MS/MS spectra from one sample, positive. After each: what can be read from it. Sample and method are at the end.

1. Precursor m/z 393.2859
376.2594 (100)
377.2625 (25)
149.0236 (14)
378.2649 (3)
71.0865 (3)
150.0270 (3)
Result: Best ion formula, uncertain: C21H37N4O3+. Observed at 16.8 min.
Candidates for C21H33N3O3 [M+NH4]+, with the chance of each: CC(C)(C)C(=O)Nc1cc(NC(=O)C(C)(C)C)cc(NC(=O)C(C)(C)C)c1 (25%); none of these (75%)
Peak assignments: 149.0236 C8H5O3+; 376.2594 C21H34N3O3+ (loss of NH3)

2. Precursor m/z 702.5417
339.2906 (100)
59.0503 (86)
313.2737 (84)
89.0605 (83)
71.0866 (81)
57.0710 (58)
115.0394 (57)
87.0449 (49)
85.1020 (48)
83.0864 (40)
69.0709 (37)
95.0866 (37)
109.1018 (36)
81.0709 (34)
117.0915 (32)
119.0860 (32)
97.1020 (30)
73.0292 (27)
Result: Ion formula C39H77NO7P+; adduct and structure open. Observed at 16.8 min.
Peak assignments: 57.0710 C4H9+; 59.0503 C3H7O+; 69.0709 C5H9+; 71.0866 C5H11+; 73.0292 C3H5O2+; 81.0709 C6H9+; 83.0864 C6H11+; 85.1020 C6H13+; 87.0449 C4H7O2+; 95.0866 C7H11+; 97.1020 C7H13+; 109.1018 C8H13+; 115.0394 C5H7O3+; 117.0915 C6H13O2+; 119.0860 C9H11+; 313.2737 C19H37O3+; 339.2906 C21H39O3+

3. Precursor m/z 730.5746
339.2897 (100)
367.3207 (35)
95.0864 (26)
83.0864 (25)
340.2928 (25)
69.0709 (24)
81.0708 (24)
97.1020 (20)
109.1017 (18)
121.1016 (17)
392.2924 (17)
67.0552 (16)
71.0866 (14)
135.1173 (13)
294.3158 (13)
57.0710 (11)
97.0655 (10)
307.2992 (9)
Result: Ion formula C41H81NO7P+; adduct and structure open. Class: Glycerophospholipids. Observed at 16.8 min.
Peak assignments: 57.0710 C4H9+; 67.0552 C5H7+; 69.0709 C5H9+; 71.0866 C5H11+; 81.0708 C6H9+; 83.0864 C6H11+; 95.0864 C7H11+; 97.0655 C6H9O+; 97.1020 C7H13+; 109.1017 C8H13+; 121.1016 C9H13+; 135.1173 C10H15+; 294.3158 C20H40N+; 307.2992 C21H39O+; 339.2897 C21H39O3+; 367.3207 C23H43O3+; 392.2924 C20H43NO4P+

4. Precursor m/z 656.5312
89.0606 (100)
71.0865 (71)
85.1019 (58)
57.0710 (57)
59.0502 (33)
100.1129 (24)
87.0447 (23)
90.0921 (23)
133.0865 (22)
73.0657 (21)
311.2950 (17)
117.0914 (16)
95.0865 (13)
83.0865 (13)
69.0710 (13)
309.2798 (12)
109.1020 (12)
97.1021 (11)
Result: Ion formula C34H74NO10+; adduct and structure open. Class: Organooxygen compounds. Observed at 16.8 min.
Peak assignments: 57.0710 C4H9+; 59.0502 C3H7O+; 69.0710 C5H9+; 71.0865 C5H11+; 73.0657 C4H9O+; 83.0865 C6H11+; 85.1019 C6H13+; 87.0447 C4H7O2+; 95.0865 C7H11+; 97.1021 C7H13+; 109.1020 C8H13+; 117.0914 C6H13O2+; 309.2798 C20H37O2+; 311.2950 C20H39O2+

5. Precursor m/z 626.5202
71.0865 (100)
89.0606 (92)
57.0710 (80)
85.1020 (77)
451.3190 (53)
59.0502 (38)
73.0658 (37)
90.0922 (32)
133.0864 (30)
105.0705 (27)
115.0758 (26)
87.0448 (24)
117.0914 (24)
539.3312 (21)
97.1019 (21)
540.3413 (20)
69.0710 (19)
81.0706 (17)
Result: Ion formula C33H72NO9+; adduct and structure open. Observed at 16.9 min.
Peak assignments: 57.0710 C4H9+; 59.0502 C3H7O+; 69.0710 C5H9+; 71.0865 C5H11+; 73.0658 C4H9O+; 81.0706 C6H9+; 85.1020 C6H13+; 87.0448 C4H7O2+; 97.1019 C7H13+; 105.0705 C8H9+; 115.0758 C6H11O2+; 117.0914 C6H13O2+

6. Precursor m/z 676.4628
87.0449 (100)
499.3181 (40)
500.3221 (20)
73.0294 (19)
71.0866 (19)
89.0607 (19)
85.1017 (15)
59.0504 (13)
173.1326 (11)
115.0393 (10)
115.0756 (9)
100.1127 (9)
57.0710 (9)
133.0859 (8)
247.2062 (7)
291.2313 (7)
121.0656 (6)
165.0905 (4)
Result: Ion formula C35H66NO11+; adduct and structure open. Class: Phenol ethers. Observed at 16.9 min.
Peak assignments: 57.0710 C4H9+; 71.0866 C5H11+; 73.0294 C3H5O2+; 85.1017 C6H13+; 87.0449 C4H7O2+; 89.0607 C4H9O2+; 115.0393 C5H7O3+; 115.0756 C6H11O2+; 121.0656 C8H9O+; 133.0859 C6H13O3+; 173.1326 C13H17+; 247.2062 C17H27O+; 500.3221 C26H46NO8+

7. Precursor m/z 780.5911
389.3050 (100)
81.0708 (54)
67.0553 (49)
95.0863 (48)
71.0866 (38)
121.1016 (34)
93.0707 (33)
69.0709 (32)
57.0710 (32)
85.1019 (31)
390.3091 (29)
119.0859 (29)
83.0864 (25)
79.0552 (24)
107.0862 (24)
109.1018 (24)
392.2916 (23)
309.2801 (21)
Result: Ion formula C45H83NO7P+; adduct and structure open. Class: Glycerophospholipids. Observed at 16.9 min.
Peak assignments: 57.0710 C4H9+; 67.0553 C5H7+; 69.0709 C5H9+; 71.0866 C5H11+; 79.0552 C6H7+; 81.0708 C6H9+; 83.0864 C6H11+; 85.1019 C6H13+; 93.0707 C7H9+; 95.0863 C7H11+; 107.0862 C8H11+; 109.1018 C8H13+; 119.0859 C9H11+; 121.1016 C9H13+; 309.2801 C20H37O2+; 389.3050 C25H41O3+

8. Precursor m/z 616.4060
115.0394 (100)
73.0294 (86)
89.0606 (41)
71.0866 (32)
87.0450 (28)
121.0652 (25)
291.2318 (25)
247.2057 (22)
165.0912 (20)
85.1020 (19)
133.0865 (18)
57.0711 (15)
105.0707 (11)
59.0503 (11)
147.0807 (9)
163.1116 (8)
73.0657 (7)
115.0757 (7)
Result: C32H58NO10+; most likely C32H54O10 as [M+NH4]+. No structure assigned. Observed at 16.9 min.
Peak assignments: 57.0711 C4H9+; 59.0503 C3H7O+; 71.0866 C5H11+; 73.0294 C3H5O2+; 73.0657 C4H9O+; 85.1020 C6H13+; 87.0450 C4H7O2+; 89.0606 C4H9O2+; 105.0707 C8H9+; 115.0394 C5H7O3+; 115.0757 C6H11O2+; 121.0652 C8H9O+; 133.0865 C6H13O3+; 147.0807 C10H11O+; 163.1116 C11H15O+; 165.0912 C10H13O2+; 247.2057 C17H27O+; 291.2318 C19H31O2+

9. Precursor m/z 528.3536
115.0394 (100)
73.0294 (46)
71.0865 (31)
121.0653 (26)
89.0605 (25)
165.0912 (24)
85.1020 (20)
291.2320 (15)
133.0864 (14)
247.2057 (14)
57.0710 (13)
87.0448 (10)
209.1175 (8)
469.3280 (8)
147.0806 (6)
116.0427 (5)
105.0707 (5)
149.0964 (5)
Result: C28H50NO8+; most likely C28H46O8 as [M+NH4]+. No structure assigned. Observed at 16.9 min.
Peak assignments: 57.0710 C4H9+; 71.0865 C5H11+; 73.0294 C3H5O2+; 85.1020 C6H13+; 87.0448 C4H7O2+; 105.0707 C8H9+; 115.0394 C5H7O3+; 121.0653 C8H9O+; 147.0806 C10H11O+; 149.0964 C10H13O+; 165.0912 C10H13O2+; 209.1175 C12H17O3+; 247.2057 C17H27O+; 291.2320 C19H31O2+

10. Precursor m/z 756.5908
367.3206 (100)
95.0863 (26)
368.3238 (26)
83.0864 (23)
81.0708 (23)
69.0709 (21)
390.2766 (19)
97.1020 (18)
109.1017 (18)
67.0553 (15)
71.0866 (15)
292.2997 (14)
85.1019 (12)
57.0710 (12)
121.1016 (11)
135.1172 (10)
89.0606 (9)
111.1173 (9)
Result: C43H83NO7P+; most likely C43H82NO7P as [M+H]+. No structure assigned. Class: Glycerophospholipids. Observed at 16.9 min.
Peak assignments: 57.0710 C4H9+; 67.0553 C5H7+; 69.0709 C5H9+; 71.0866 C5H11+; 81.0708 C6H9+; 83.0864 C6H11+; 85.1019 C6H13+; 95.0863 C7H11+; 97.1020 C7H13+; 109.1017 C8H13+; 111.1173 C8H15+; 121.1016 C9H13+; 135.1172 C10H15+; 292.2997 C20H38N+; 367.3206 C23H43O3+; 390.2766 C20H41NO4P+

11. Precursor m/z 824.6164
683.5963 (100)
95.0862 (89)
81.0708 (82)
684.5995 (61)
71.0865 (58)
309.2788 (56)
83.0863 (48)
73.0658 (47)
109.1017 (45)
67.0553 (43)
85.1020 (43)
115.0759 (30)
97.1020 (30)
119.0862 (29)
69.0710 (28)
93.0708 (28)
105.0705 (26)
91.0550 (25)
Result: Lipid: PE 42:4 (C47H86NO8P, [M+H]+). Observed at 16.9 min.
Peak assignments: 67.0553 C5H7+; 69.0710 C5H9+; 71.0865 C5H11+; 73.0658 C4H9O+; 81.0708 C6H9+; 83.0863 C6H11+; 85.1020 C6H13+; 91.0550 C7H7+; 93.0708 C7H9+; 95.0862 C7H11+; 97.1020 C7H13+; 105.0705 C8H9+; 109.1017 C8H13+; 115.0759 C6H11O2+; 119.0862 C9H11+; 309.2788 C20H37O2+

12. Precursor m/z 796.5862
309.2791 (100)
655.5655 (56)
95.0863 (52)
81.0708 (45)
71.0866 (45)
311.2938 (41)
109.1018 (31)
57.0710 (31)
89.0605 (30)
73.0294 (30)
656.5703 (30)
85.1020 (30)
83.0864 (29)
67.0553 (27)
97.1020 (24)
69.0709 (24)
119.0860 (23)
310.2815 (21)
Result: Level 3: PE 40:4 | C45H82NO8P | [M+H]+. Observed at 16.9 min.
Peak assignments: 57.0710 C4H9+; 67.0553 C5H7+; 69.0709 C5H9+; 71.0866 C5H11+; 73.0294 C3H5O2+; 81.0708 C6H9+; 83.0864 C6H11+; 85.1020 C6H13+; 95.0863 C7H11+; 97.1020 C7H13+; 109.1018 C8H13+; 119.0860 C9H11+; 309.2791 C20H37O2+; 655.5655 C43H75O4+

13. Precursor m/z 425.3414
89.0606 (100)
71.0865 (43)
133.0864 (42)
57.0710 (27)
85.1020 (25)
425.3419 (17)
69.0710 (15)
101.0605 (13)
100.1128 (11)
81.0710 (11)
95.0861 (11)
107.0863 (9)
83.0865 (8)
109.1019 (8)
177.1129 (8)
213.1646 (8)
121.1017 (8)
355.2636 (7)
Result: Ion formula C29H45O2+; adduct and structure open. This ion alone may not settle the call. Observed at 16.9 min.
Peak assignments: 57.0710 C4H9+; 69.0710 C5H9+; 71.0865 C5H11+; 81.0710 C6H9+; 83.0865 C6H11+; 85.1020 C6H13+; 95.0861 C7H11+; 101.0605 C5H9O2+; 107.0863 C8H11+; 109.1019 C8H13+; 121.1017 C9H13+; 213.1646 C16H21+; 355.2636 C24H35O2+ (loss of C5H10); 425.3419 C29H45O2+ (precursor)

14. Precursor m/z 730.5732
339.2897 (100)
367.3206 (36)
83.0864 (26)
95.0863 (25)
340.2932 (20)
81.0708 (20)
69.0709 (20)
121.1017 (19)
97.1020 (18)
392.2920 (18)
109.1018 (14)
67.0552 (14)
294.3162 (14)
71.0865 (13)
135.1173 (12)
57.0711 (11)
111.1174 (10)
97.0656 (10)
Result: Ion formula C41H81NO7P+; adduct and structure open. Class: Glycerophospholipids. Observed at 17.0 min.
Peak assignments: 67.0552 C5H7+; 69.0709 C5H9+; 71.0865 C5H11+; 81.0708 C6H9+; 83.0864 C6H11+; 95.0863 C7H11+; 97.0656 C6H9O+; 97.1020 C7H13+; 109.1018 C8H13+; 111.1174 C8H15+; 121.1017 C9H13+; 135.1173 C10H15+; 294.3162 C20H40N+; 339.2897 C21H39O3+; 367.3206 C23H43O3+; 392.2920 C20H43NO4P+

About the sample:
Source: Fusarium fujikuroi
Acquired on: Q Exactive
Material: culture extract
Treatment: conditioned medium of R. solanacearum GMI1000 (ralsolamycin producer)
Medium: high-nitrogen ICI medium (60 mM NH4NO3)
Project: Fusarium
MassIVE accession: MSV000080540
